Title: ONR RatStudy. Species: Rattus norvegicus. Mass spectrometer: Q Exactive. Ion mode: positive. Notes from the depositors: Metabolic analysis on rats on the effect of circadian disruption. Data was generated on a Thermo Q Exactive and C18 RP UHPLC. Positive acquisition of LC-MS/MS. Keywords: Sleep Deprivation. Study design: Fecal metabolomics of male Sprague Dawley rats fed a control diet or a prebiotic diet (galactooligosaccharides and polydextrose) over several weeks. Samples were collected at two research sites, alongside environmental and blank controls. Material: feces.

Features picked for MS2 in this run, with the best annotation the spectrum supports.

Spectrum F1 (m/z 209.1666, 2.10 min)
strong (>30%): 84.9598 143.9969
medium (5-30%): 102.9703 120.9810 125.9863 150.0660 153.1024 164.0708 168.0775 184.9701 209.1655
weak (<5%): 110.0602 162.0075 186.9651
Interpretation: No annotation.

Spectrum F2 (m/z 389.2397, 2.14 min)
strong (>30%): 86.0966 [C5H12N+] 173.1285 [C8H17N2O2+] 189.1234 [C8H17N2O3+] 201.1234 [C9H17N2O3+ (loss of C8H16N2O3)]
medium (5-30%): 87.0555 [C3H7N2O+] 164.0708 [C9H10NO2+] 174.1322 182.0812 [C9H12NO3+]
weak (<5%): 87.0997 190.1269 202.1269 314.2067 [C15H28N3O4+ (loss of C2H5NO2)]
Interpretation: Ion C17H33N4O6+, likely [M+H]+ of C17H32N4O6; structure open. Likely class: Polypeptides.
Structure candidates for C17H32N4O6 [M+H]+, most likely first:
CC(C)CC(NC(=O)C(N)CO)C(=O)NC(CC(C)C)C(=O)NCC(=O)O (in silico): 0.12
CCC(C)C(NC(=O)C(N)CO)C(=O)NC(CC(C)C)C(=O)NCC(=O)O (in silico): 0.03
something else: 0.85

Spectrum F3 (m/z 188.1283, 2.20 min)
strong (>30%): 110.0965 [C7H12N+ (loss of C2H6O3)] 138.0915 [C8H12NO+ (loss of CH6O2)] 156.1023 [C8H14NO2+ (loss of CH4O)] 170.1178 [C9H16NO2+ (loss of H2O)]
medium (5-30%): 55.9350 69.0702 [C5H9+ (loss of C4H9NO3)] 83.0857 [C6H11+ (loss of C3H7NO3)] 84.9600 88.0217 95.0856 [C7H11+ (loss of C2H7NO3)] 110.0603 [C6H8NO+ (loss of C3H10O2)] 119.9752 139.0948 140.1073 [C8H14NO+ (loss of CH4O2)] 146.0414 163.9406 170.1535 171.1213
Interpretation: Ion C9H18NO3+, likely [M+H]+ of C9H17NO3; structure open.

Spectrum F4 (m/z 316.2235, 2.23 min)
strong (>30%): 86.0966 [C5H12N+] 157.1338 [C8H17N2O+ (loss of C7H13NO3)] 185.1289 [C9H17N2O2+ (loss of C6H13NO2)]
medium (5-30%): 70.0655 [C4H8N+] 84.0809 [C5H10N+] 132.1020 [C6H14NO2+ (loss of C9H16N2O2)] 149.0600 [C9H9O2+ (loss of C6H21N3O2)] 158.1373
weak (<5%): 95.0859 [C7H11+]
Interpretation: Ion C15H30N3O4+, likely [M+H]+ of C15H29N3O4; structure open.
Structure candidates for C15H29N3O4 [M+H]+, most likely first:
Ala-Ile-Ile, CCC(C)C(NC(=O)C(NC(=O)C(C)N)C(C)CC)C(=O)O: 0.08
Ala-Ile-Leu, CCC(C)C(NC(=O)C(C)N)C(=O)NC(CC(C)C)C(=O)O: 0.06
Ala-Leu-Ile, CCC(C)C(NC(=O)C(CC(C)C)NC(=O)C(C)N)C(=O)O: 0.05
Ala-Leu-Leu, CC(C)CC(NC(=O)C(CC(C)C)NC(=O)C(C)N)C(=O)O: 0.03
something else: 0.78

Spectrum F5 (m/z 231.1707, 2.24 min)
strong (>30%): 72.0812 [C4H10N+ (loss of C7H13NO3)]
medium (5-30%): 55.0548 [C4H7+ (loss of C7H16N2O3)] 86.0966 [C5H12N+ (loss of C6H11NO3)] 101.0600 [C5H9O2+ (loss of C6H14N2O)] 112.0758 [C6H10NO+ (loss of C5H13NO2)] 132.1020 [C6H14NO2+ (loss of C5H9NO)] 214.1804 231.1711 [C11H23N2O3+ (precursor)]
weak (<5%): 73.0845 196.1699
Interpretation: Composition C11H23N2O3+; not identified further. Likely class: Carboxylic acids and derivatives.

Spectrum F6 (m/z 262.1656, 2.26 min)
strong (>30%): 90.9766 107.0494 [C7H7O+ (loss of C5H17NO4)] 133.0648 [C9H9O+ (loss of C3H15NO4)] 149.0602 [C9H9O2+ (loss of C3H15NO3)] 149.0966 [C10H13O+ (loss of C2H11NO4)] 163.1118 [C11H15O+ (loss of CH9NO4)] 181.1224 [C11H17O2+ (loss of CH7NO3)] 199.1332 [C11H19O3+ (loss of CH5NO2)] 244.1548 [C12H22NO4+ (loss of H2O)]
medium (5-30%): 67.0546 [C5H7+ (loss of C7H17NO5)] 79.0547 [C6H7+ (loss of C6H17NO5)] 81.0702 [C6H9+ (loss of C6H15NO5)] 84.0809 [C5H10N+ (loss of C7H14O5)] 119.0859 [C9H11+ (loss of C3H13NO5)] 123.0444 [C7H7O2+ (loss of C5H17NO3)] 135.1160 [C10H15+ (loss of C2H9NO5)] 145.1012 [C11H13+ (loss of CH11NO5)] 173.1181 [C9H17O3+ (loss of C3H7NO2)]
Interpretation: Best ion formula, uncertain: C12H24NO5+.

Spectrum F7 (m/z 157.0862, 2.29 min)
strong (>30%): 55.0548 [C4H7+ (loss of C4H6O3)] 69.0703 [C5H9+ (loss of C3H4O3)] 83.0858 [C6H11+ (loss of C2H2O3)] 125.0027
medium (5-30%): 55.0184 [C3H3O+ (loss of C5H10O2)] 56.9653 84.0890 93.0699 [C7H9+ (loss of CH2O2 + H2O)] 97.0077 106.9921 111.0807 [C7H11O+ (loss of CH2O2)] 115.9642
weak (<5%): 87.0807 [C5H11O+ (loss of C3H2O2)] 97.0650 [C6H9O+ (loss of C2H4O2)] 157.0846 [C8H13O3+ (precursor)]
Interpretation: Composition C8H13O3+; not identified further.
Structure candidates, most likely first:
Suberic acid, O=C(O)CCCCCCC(=O)O as [M+H-H2O]+: 0.19
3,3,5-trimethyloxane-2,6-dione, CC1CC(C)(C)C(=O)OC1=O as [M+H]+: 0.08
3-ethyl-3-methyloxane-2,6-dione, CCC1(C)CCC(=O)OC1=O as [M+H]+: 0.07
3,3-dimethyloxepane-2,7-dione, CC1(C)CCCC(=O)OC1=O as [M+H]+: 0.06
something else: 0.60

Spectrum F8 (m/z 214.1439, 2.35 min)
strong (>30%): 83.0857 [C6H11+ (loss of C5H9NO3)] 126.0914 [C7H12NO+ (loss of C4H8O2)]
medium (5-30%): 55.0547 [C4H7+ (loss of C7H13NO3)] 81.0699 [C6H9+ (loss of C5H11NO3)] 84.9600 107.0855 [C8H11+ (loss of C3H9NO3)] 109.1012 [C8H13+ (loss of C3H7NO3)] 127.0948 133.1012 [C10H13+ (loss of CH7NO3)] 151.1119 [C10H15O+ (loss of CH5NO2)] 169.1225 [C10H17O2+ (loss of CH3NO)] 179.1070 [C11H15O2+ (loss of H2O + NH3)] 196.1329 [C11H18NO2+ (loss of H2O)] 214.1439 [C11H20NO3+ (precursor)]
weak (<5%): 67.0546 [C5H7+ (loss of C6H13NO3)] 123.1168 [C9H15+ (loss of C2H5NO3)] 141.0005
Interpretation: Composition C11H20NO3+; not identified further.

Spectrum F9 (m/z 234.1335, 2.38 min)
strong (>30%): 111.0441 [C6H7O2+ (loss of C4H13NO3)] 173.0812 [C8H13O4+ (loss of C2H7NO)] 181.0861 [C10H13O3+ (loss of 2 H2O + NH3)] 217.1070 [C10H17O5+ (loss of NH3)]
medium (5-30%): 57.0704 [C4H9+ (loss of C6H11NO5)] 84.9598 101.0594 [C5H9O2+ (loss of C5H11NO3)] 107.0853 [C8H11+ (loss of C2H9NO5)] 109.1012 [C8H13+ (loss of C2H7NO5)] 129.0546 [C6H9O3+ (loss of C4H11NO2)] 130.0652 133.1013 153.0913 [C9H13O2+ (loss of CH7NO3)] 155.0702 [C8H11O3+ (loss of C2H9NO2)] 179.1066 199.0963 [C10H15O4+ (loss of H2O + NH3)] 210.9505 218.1100
Interpretation: Composition C10H20NO5+; not identified further.

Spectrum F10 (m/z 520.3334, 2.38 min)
strong (>30%): 89.0598 [C4H9O2+ from *CCOCCO] 133.0860 [C6H13O3+ from *CCOCCOCCO]
medium (5-30%): 87.0442 [C4H7O2+] 177.1122 [C8H17O4+ from *CCOCCOCCOCCO] 503.3061 [C22H47O12+ (loss of NH3)]
weak (<5%): 90.0630 134.0892
Interpretation: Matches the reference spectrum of undecaethylene glycol. Formula C22H46O12, ion [M+NH4]+, structure OCCOCCOCCOCCOCCOCCOCCOCCOCCOCCOCCO. No standard was run, so an isomer is possible. Class: Organic oxygen compounds / Organooxygen compounds.

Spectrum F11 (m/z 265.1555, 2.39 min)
strong (>30%): 72.0811 [C4H10N+ (loss of C10H11NO3)]
medium (5-30%): 56.9653 75.0266 93.0699 120.0809 [C8H10N+ (loss of C6H11NO3)] 146.0630 152.0706 166.0863 [C9H12NO2+ (loss of C5H9NO)] 200.0744 248.0773
weak (<5%): 55.0547 [C4H7+]
Interpretation: Tentative: Valylphenylalanine (C14H20N2O3, [M+H]+), CC(C)C(N)C(=O)NC(Cc1ccccc1)C(=O)O, or a close isomer. (Organic acids and derivatives / Carboxylic acids and derivatives)

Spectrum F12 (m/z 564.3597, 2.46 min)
strong (>30%): 89.0599 [C4H9O2+ from *CCOCCO] 133.0860 [C6H13O3+ from *CCOCCOCCO]
medium (5-30%): 87.0442 [C4H7O2+] 177.1123 [C8H17O4+ from *CCOCCOCCOCCO]
Interpretation: [M+NH4]+ of dodecaethylene glycol (C24H50O13); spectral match. OCCOCCOCCOCCOCCOCCOCCOCCOCCOCCOCCOCCO No standard was run, so an isomer is possible. Class: Organooxygen compounds.
